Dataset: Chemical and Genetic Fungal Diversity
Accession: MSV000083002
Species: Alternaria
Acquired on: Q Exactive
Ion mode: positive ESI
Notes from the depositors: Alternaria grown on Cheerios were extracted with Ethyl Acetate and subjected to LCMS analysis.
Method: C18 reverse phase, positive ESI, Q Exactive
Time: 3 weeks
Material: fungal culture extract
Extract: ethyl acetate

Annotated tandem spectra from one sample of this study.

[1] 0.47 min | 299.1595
86.0599 999 C4H8NO+
299.1597 529 C14H23N2O5+ precursor
168.1016 362 C9H14NO2+
185.1282 166 C9H17N2O2+
98.0599 162 C5H8NO+
129.0544 49 C6H9O3+
268.0629 46
126.0547 43 C6H8NO2+
69.0334 40 C4H5O+
152.0565 36
186.1121 31
103.0865 30
100.0755 26
179.0700 24
165.0757 24
200.0375 22
142.0860 20
Result: Best ion formula, uncertain: C14H23N2O5+. Confidence 0.71.

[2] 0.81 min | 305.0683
113.0594 999 C6H9O2+
95.0489 914 C6H7O+
97.0282 886 C5H5O2+
139.0387 753 C7H7O3+
107.0489 326 C7H7O+
79.0541 316 C6H7+
135.0438 301 C8H7O2+
136.0518 211 C8H8O2+•
153.0543 186 C8H9O3+
119.0489 179 C8H7O+
67.0542 123 C5H7+
179.0697 119 C10H11O3+
83.0489 115 C5H7O+
69.0335 103 C4H5O+
137.0596 102 C8H9O2+
151.0749 95 C9H11O2+
94.0411 88
121.0281 82 C7H5O2+
62.9900 81 CH3OS+
125.0595 81 C7H9O2+
114.0628 75
93.0333 74 C6H5O+
109.0647 69 C7H9O+
133.0645 68 C9H9O+
111.0438 65 C6H7O2+
105.0697 60 C8H9+
91.0540 58 C7H7+
123.0800 57 C8H11O+
Result: C12H17O7S+; most likely C12H16O7S as [M+H]+. No structure assigned. This ion alone may not settle the call. Confidence 0.80.

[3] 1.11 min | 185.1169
121.1009 999 C9H13+ loss of CH2O2 + H2O
81.0697 855 C6H9+
185.1168 796 C10H17O3+ precursor
167.1062 694 C10H15O2+ loss of H2O
123.1165 276 C9H15+ loss of CH2O3
149.0957 239 C10H13O+ loss of 2 H2O
67.0542 230 C5H7+
93.0697 188 C7H9+ loss of C3H8O3
79.0541 161 C6H7+
125.0594 121 C7H9O2+ loss of C3H8O
139.1114 88 C9H15O+ loss of CH2O2
107.0853 77 C8H11+ loss of C2H6O3
95.0853 71 C7H11+ loss of C3H6O3
84.9595 67
122.1042 62
57.0700 61
131.0852 60 C10H11+ loss of 3 H2O
102.0911 55
168.1096 54
125.0958 47 C8H13O+ loss of C2H4O2
111.0438 46 C6H7O2+ loss of C4H10O
102.0547 45
82.0730 39
97.0646 34 C6H9O+ loss of C4H8O2
123.0802 33 C8H11O+ loss of C2H6O2
55.0544 25
140.0701 25
70.0651 25
Result: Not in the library, but it fragments like Loliolide (CC1(C)CC(O)CC2(C)OC(=O)C=C12) offset by -12.0000 = -C. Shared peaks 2, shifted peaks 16. Formula C10H16O3, [M+H]+. The scaffold is a hypothesis.

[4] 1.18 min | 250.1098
215.0731 999 C10H15O3S+ loss of H2O + NH3
171.0470 998 C8H11O2S+ loss of C2H9NO2
86.0599 260
200.1458 221
116.1068 175
197.0626 174 C10H13O2S+ loss of 2 H2O + NH3
191.0696 147
208.0937 144
123.1163 122 C9H15+
125.0418 118 C7H9S+
111.0260 110 C6H7S+
250.1064 106
102.0911 103
205.0852 98
233.0806 79
95.0853 78 C7H11+
202.1067 73 C9H16NO4+ loss of CH4S
99.0439 72 C5H7O2+
81.0697 71 C6H9+
216.0762 60
221.0804 60
124.0729 59
226.9222 56
173.0261 55 C7H9O3S+ loss of C3H11NO
180.1303 52
203.0692 46
67.0543 34
198.0068 32
Result: Composition C10H20NO4S+; not identified further. Confidence 0.93.

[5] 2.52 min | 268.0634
208.0424 999 C10H10NO2S+ loss of C2H4O2
162.0370 888 C9H8NS+
204.0475 884 C11H10NOS+ loss of CH2O2 + H2O
268.0629 692 C12H14NO4S+ precursor
250.0524 503 C12H12NO3S+ loss of H2O
176.0701 463 C10H10NO2+ loss of C2H4O2S
154.0473 386
121.0104 371 C7H5S+
136.0618 262
164.0526 220 C9H10NS+
220.0961 201 C12H14NO3+ loss of OS
180.0475 187 C9H10NOS+ loss of C3H4O3
190.0322 171 C10H8NOS+ loss of C2H6O3
206.0637 170 C11H12NOS+ loss of CH2O3
218.0807 160 C12H12NO3+ loss of H2OS
222.0582 144 C11H12NO2S+ loss of CH2O2
174.0908 142 C11H12NO+ loss of CH2O3S
176.0526 139 C10H10NS+ loss of C2H4O4
250.1068 133
163.0447 128 C9H9NS+•
150.0546 123 C8H8NO2+
132.0804 123 C9H10N+
101.0595 118 C5H9O2+
174.0545 118 C10H8NO2+ loss of C2H6O2S
189.0234 115 C10H7NOS+•
135.0262 110 C8H7S+
178.0859 110 C10H12NO2+ loss of C2H2O2S
147.0258 106 C9H7S+
Result: Composition C12H14NO4S+; not identified further. Confidence 0.97.

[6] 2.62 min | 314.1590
200.1277 999 C10H18NO3+
154.1223 760 C9H16NO+
314.1589 401 C15H24NO6+ precursor
168.1016 397 C9H14NO2+
130.0860 221 C6H12NO2+
273.0732 212
283.0782 211
102.0911 187 C5H12NO+
172.1328 180 C9H18NO2+
197.0804 143 C10H13O4+
175.1114 137 C12H15O+
227.1426 130
193.1380 128
268.1531 109 C14H22NO4+ loss of CH2O2
84.0806 100 C5H10N+
97.0282 94 C5H5O2+
251.1111 84
123.1165 83 C9H15+
118.0860 79 C5H12NO2+
250.1075 73 C13H16NO4+ loss of C2H8O2
101.0597 73 C5H9O2+
72.0806 71 C4H10N+
283.2053 66
112.0755 65 C6H10NO+
234.1769 60
202.1069 58 C9H16NO4+
201.1317 56
218.1378 52 C10H20NO4+ loss of C5H4O2
Result: C15H24NO6+; most likely C15H23NO6 as [M+H]+. No structure assigned. Confidence 0.95.

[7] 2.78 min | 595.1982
309.0938 999 C13H18NaO7+
249.0728 205 C11H14NaO5+
310.0974 71
217.0471 52 C10H10NaO4+
277.0678 38
432.1923 31
Result: Composition C26H36NaO14+; not identified further. Confidence 0.99.

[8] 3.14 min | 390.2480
236.1488 999 C10H22NO5+
390.2477 945 C19H36NO7+ precursor
372.2372 261 C19H34NO6+ loss of H2O
149.0231 218 C8H5O3+
144.1017 84 C7H14NO2+
237.1522 61
202.1070 48 C9H16NO4+
58.0653 47 C3H8N+
102.0912 46 C5H12NO+
123.1165 44 C9H15+
373.2405 35
165.0883 34
162.1121 34
71.0855 32
167.0338 30
109.1010 29
57.0701 29
81.0698 26
216.1226 26
143.0939 25
84.0806 24
Result: Level 4: C19H35NO7 | [M+H]+.
